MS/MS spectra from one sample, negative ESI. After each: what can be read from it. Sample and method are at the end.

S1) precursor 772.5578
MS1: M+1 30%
59.0124;52
89.0229;160
101.0233;86
104.0472;49
119.0333;50
179.0544;97
279.2326;77 (C18H31O2-)
315.9111;54
350.0090;49
378.7626;52
494.7694;52
546.4897;123 (C35H64NO3-)
548.7162;58
564.5039;63
644.3352;65
726.5516;999 (C41H76NO9- (loss of CH2O2))
Annotation?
The ion is C42H78NO11-. Retention 11.6 min. Collision energy 21.5.

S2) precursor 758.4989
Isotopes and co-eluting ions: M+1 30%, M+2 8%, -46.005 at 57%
78.9575;84
110.1082;50
110.9043;37
152.9948;121 (C3H6O5P-)
255.2327;138 (C16H31O2-)
277.2170;138
278.2204;86
279.0804;44
279.2327;98 (C18H31O2-)
318.2527;43
362.3623;43
391.2248;510 (C19H36O6P-)
409.2360;171 (C19H38O7P-)
415.2250;160 (C21H36O6P-)
608.3225;52
639.7515;45
671.4656;999 (C37H68O8P- (loss of C3H5NO2))
758.5029;532 (C40H73NO10P- precursor)
Annotation?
C40H74NO10P, [M-H]-: PS 16:0_18:2 or an isomer (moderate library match). Retention 11.8 min. Collision energy 21.5.

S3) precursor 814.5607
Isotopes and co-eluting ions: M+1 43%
110.9524;57
244.2699;49
267.2327;599 (C17H31O2-)
267.2738;52
279.2328;502 (C18H31O2-)
502.6887;64
754.5381;999 (C42H77NO8P- (loss of C2H4O2))
789.6415;66
Annotation?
Level 3: PC 17:1_18:2 | C43H80NO8P | [M+HCOO]-. Retention 11.9 min. Collision energy 21.5.

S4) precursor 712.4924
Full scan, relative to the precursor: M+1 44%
255.2328;310 (C16H31O2-)
277.2172;999 (C18H29O2-)
452.2782;72 (C21H43NO7P-)
712.4924;322 (C39H71NO8P- precursor)
What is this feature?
Level 3: PE 16:0_18:3 | C39H72NO8P | [M-H]-. Retention 12.1 min. Collision energy 21.5.

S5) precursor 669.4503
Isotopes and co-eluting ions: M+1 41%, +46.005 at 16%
78.9576;239
96.9681;32
152.9946;295
255.2327;730 (C16H31O2-)
277.2171;402 (C18H29O2-)
389.2063;41
391.2256;999 (C19H36O6P-)
400.0502;34
409.2353;368 (C19H38O7P-)
413.2106;164 (C21H34O6P-)
431.2209;41 (C21H36O7P-)
577.0005;35
669.4498;623 (C37H66O8P- precursor)
What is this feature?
PA 16:0_18:3, C37H67O8P, [M-H]-; phosphatidic acid by its class-specific fragments. Chain lengths come from the fragments; sn-positions and double-bond positions are open. Retention 12.1 min. Collision energy 21.5.

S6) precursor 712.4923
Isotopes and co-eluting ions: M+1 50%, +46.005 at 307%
185.0592;52 (C5H14O5P-)
185.2128;56
251.2017;55 (C16H27O2-)
253.2166;511 (C16H29O2-)
255.2330;158 (C16H31O2-)
277.2174;453 (C18H29O2-)
279.2328;999 (C18H31O2-)
279.2611;96
570.7944;60
712.4926;711 (C39H71NO8P- precursor)
Annotation?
Likely formula C39H72NO8P ([M-H]-, ion C39H71NO8P-). Retention 11.9 min. Collision energy 21.5.

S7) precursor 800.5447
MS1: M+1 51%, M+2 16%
219.0301;35
253.2169;35
255.2334;212 (C16H31O2-)
277.2171;713 (C18H29O2-)
279.2325;129 (C18H31O2-)
740.5231;999 (C41H75NO8P- (loss of C2H4O2))
Annotation?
[M+HCOO]- of PC 16:0_18:3, C42H78NO8P (rule-based lipid annotation). Retention 12.0 min. Collision energy 21.5.

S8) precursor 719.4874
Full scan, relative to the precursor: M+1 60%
60.9461;46
108.0975;39
135.1187;47 (C10H15-)
152.9951;81 (C3H6O5P-)
184.8818;45
253.2174;576 (C16H29O2-)
255.2325;204 (C16H31O2-)
391.2280;56 (C26H31O3-)
420.3381;42
549.8161;51
719.4865;999 (C38H72O10P- precursor)
Best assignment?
phosphatidylglycerol (or its isomer BMP); PG 16:0_16:1; C38H73O10P; [M-H]-. Retention 11.6 min. Collision energy 21.5.

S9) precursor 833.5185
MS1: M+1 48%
152.9948;6 (C3H6O5P-)
223.0012;9 (C6H8O7P-)
241.0115;55 (C6H10O8P-)
255.2324;28 (C16H31O2-)
279.2328;30 (C18H31O2-)
297.0383;6 (C9H14O9P-)
391.2252;52 (C19H36O6P-)
415.2256;9 (C21H36O6P-)
553.2779;44 (C25H46O11P-)
571.2883;7 (C25H48O12P-)
577.2800;8
833.5186;999 (C43H78O13P- precursor)
Annotation?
Fragments are those of a phosphatidylinositol. Mass fits PI 16:0_18:2, C43H79O13P, as [M-H]-. Retention 11.6 min. Collision energy 21.5.

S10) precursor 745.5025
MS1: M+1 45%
152.9947;69
255.2327;312 (C16H31O2-)
279.2328;584 (C18H31O2-)
391.2259;37 (C19H36O6P-)
465.2619;22
483.2718;25 (C22H44O9P-)
745.5027;999 (C40H74O10P- precursor)
Identity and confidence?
Head-group and chain ions give phosphatidylglycerol (or its isomer BMP): PG 16:0_18:2, C40H75O10P, [M-H]-. Double-bond positions are not determined. Retention 12.1 min. Collision energy 21.5.

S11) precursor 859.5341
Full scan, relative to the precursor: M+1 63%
202.8775;23
241.0111;63 (C6H10O8P-)
279.2326;40 (C18H31O2-)
284.9529;30
397.3619;25
415.2224;29
417.2432;35 (C28H33O3-)
422.3257;26
512.9560;23
515.0233;25
576.3942;24 (C34H57O5P-•)
579.2947;48 (C27H48O11P-)
859.5343;999 (C45H80O13P- precursor)
Identity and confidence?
Likely formula C45H81O13P ([M-H]-, ion C45H80O13P-). Retention 11.8 min. Collision energy 21.5.

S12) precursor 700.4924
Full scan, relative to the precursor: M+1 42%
241.2171;318 (C15H29O2-)
279.2328;999 (C18H31O2-)
438.2620;78 (C20H41NO7P-)
700.4919;488 (C38H71NO8P- precursor)
What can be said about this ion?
[M-H]- of PE 15:0_18:2, C38H72NO8P (rule-based lipid annotation). Retention 12.1 min. Collision energy 21.5.

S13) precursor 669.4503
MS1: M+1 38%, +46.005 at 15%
78.9575;277
79.0753;68
96.9681;88
152.9949;365 (C3H6O5P-)
186.8239;77
255.2331;884 (C16H31O2-)
277.2180;453 (C18H29O2-)
324.8570;91
391.2251;999 (C19H36O6P-)
409.2350;436 (C19H38O7P-)
413.2106;202 (C21H34O6P-)
669.4518;852 (C37H66O8P- precursor)
What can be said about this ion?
phosphatidic acid; PA 16:0_18:3; C37H67O8P; [M-H]-. Retention 11.7 min. Collision energy 21.5.

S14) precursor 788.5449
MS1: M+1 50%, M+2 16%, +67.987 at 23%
80.9494;54
241.2168;222 (C15H29O2-)
279.2328;785 (C18H31O2-)
466.2953;70
728.5239;999 (C40H75NO8P- (loss of C2H4O2))
Best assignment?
Level 3: PC 15:0_18:2 | C41H78NO8P | [M+HCOO]-. Retention 11.8 min. Collision energy 21.5.

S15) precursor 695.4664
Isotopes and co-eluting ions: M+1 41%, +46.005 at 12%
70.9391;41
78.9574;133
152.9947;250 (C3H6O5P-)
159.9248;41
167.0414;44
169.0752;40
171.0326;43
199.9926;40
219.2286;82
279.2328;999 (C18H31O2-)
295.8159;41
415.2253;885 (C21H36O6P-)
433.2361;246 (C21H38O7P-)
637.9590;45
695.4662;457 (C39H68O8P- precursor)
What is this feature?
[M-H]- of PA 18:2_18:2, C39H69O8P (rule-based lipid annotation). Retention 11.6 min. Collision energy 21.5.

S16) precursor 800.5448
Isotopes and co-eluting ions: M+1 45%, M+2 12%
255.2327;267 (C16H31O2-)
277.2171;860 (C18H29O2-)
279.2328;40 (C18H31O2-)
480.3093;70 (C23H47NO7P-)
740.5237;999 (C41H75NO8P- (loss of C2H4O2))
Best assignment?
[M+HCOO]- of PC 16:0_18:3, C42H78NO8P (rule-based lipid annotation). Retention 11.8 min. Collision energy 21.5.

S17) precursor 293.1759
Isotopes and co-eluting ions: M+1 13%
116.9592;99
127.8327;101
221.1543;777 (C14H21O2- (loss of C3H4O2))
236.1049;999 (C13H16O4-•)
263.3073;110
293.1754;515 (C17H25O4- precursor)
Annotation?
The ion is C17H25O4-. Retention 12.0 min. Collision energy 21.5.

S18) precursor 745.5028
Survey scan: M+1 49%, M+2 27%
52.9854;32
150.8665;38
152.9944;83
169.1845;40
253.2170;568 (C16H29O2-)
255.2310;35
258.1602;33
281.2480;292 (C18H33O2-)
417.2435;50
699.5535;41
745.5027;999 (C40H74O10P- precursor)
Best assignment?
[M-H]- of PG 16:1_18:1, C40H75O10P (rule-based lipid annotation). Retention 11.7 min. Collision energy 21.5.

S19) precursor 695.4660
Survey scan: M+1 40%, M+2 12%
78.9575;210
152.9946;380
279.2327;960 (C18H31O2-)
279.2640;34
281.2485;40
415.2256;999 (C21H36O6P-)
417.2419;41 (C21H38O6P-)
433.2356;370 (C21H38O7P-)
695.4653;566 (C39H68O8P- precursor)
Annotation?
Level 3: PA 18:2_18:2 | C39H69O8P | [M-H]-. Retention 12.1 min. Collision energy 21.5.

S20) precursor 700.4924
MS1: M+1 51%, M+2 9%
241.2168;342 (C15H29O2-)
253.2157;31
279.2328;999 (C18H31O2-)
438.2626;75 (C20H41NO7P-)
700.4909;421 (C38H71NO8P- precursor)
Identity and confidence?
Level 3: PE 15:0_18:2 | C38H72NO8P | [M-H]-. Retention 12.0 min. Collision energy 21.5.

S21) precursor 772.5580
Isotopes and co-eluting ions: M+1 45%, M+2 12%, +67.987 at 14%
59.0123;59
71.0122;44
89.0229;124
101.0229;60
113.0230;39
119.0335;101
179.0552;74 (C6H11O6-)
546.4895;171 (C35H64NO3-)
564.4993;77 (C35H66NO4-)
726.5526;999 (C41H76NO9- (loss of CH2O2))
Identity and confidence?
The ion is C42H78NO11-. Likely class: Sphingolipids. Retention 12.0 min. Collision energy 21.5.

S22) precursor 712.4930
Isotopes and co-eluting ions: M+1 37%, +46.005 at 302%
165.1092;34
253.2171;559 (C16H29O2-)
255.2308;81
263.9401;40
277.2172;101 (C18H29O2-)
279.2327;999 (C18H31O2-)
361.9713;43
383.8051;41
450.2616;109 (C21H41NO7P-)
509.4317;54
543.6086;43
712.4926;436 (C39H71NO8P- precursor)
Annotation?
Likely formula C39H72NO8P ([M-H]-, ion C39H71NO8P-). Retention 11.8 min. Collision energy 21.5.

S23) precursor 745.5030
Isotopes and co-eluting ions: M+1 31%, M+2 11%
70.9151;152
117.8495;23
146.1451;25
152.9948;62 (C3H6O5P-)
172.1474;23
253.2171;586 (C16H29O2-)
255.2330;68 (C16H31O2-)
279.2335;40 (C18H31O2-)
281.2485;230 (C18H33O2-)
417.2420;53 (C21H38O6P-)
745.5027;999 (C40H74O10P- precursor)
What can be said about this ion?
phosphatidylglycerol (or its isomer BMP); PG 16:1_18:1; C40H75O10P; [M-H]-. Retention 11.9 min. Collision energy 21.5.

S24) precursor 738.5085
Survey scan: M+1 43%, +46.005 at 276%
279.2329;999 (C18H31O2-)
476.2778;47 (C23H43NO7P-)
738.5084;262 (C41H73NO8P- precursor)
What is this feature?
[M-H]- of PE 18:2_18:2, C41H74NO8P (rule-based lipid annotation). Retention 11.9 min. Collision energy 21.5.

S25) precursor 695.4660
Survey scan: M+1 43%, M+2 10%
78.9575;199
152.9946;325
279.2328;999 (C18H31O2-)
415.2252;992 (C21H36O6P-)
433.2356;343 (C21H38O7P-)
695.4653;558 (C39H68O8P- precursor)
Annotation?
Head-group and chain ions give phosphatidic acid: PA 18:2_18:2, C39H69O8P, [M-H]-. Retention 11.8 min. Collision energy 21.5.

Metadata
Organism or sample type: Solanum lycopersicum
MS platform: Thermo Q Exactive Plus Orbitrap
Sample metadata: method: C30 reversed phase, negative mode; material: roots; treatment: hypoxia (48 h waterlogging); strain: Moneymaker; extract: isopropanol/chloroform/methanol lipid extraction; chromatography: Reversed phase; Thermo Accucore C30 (150 x 2.1mm,2.6um)
Title: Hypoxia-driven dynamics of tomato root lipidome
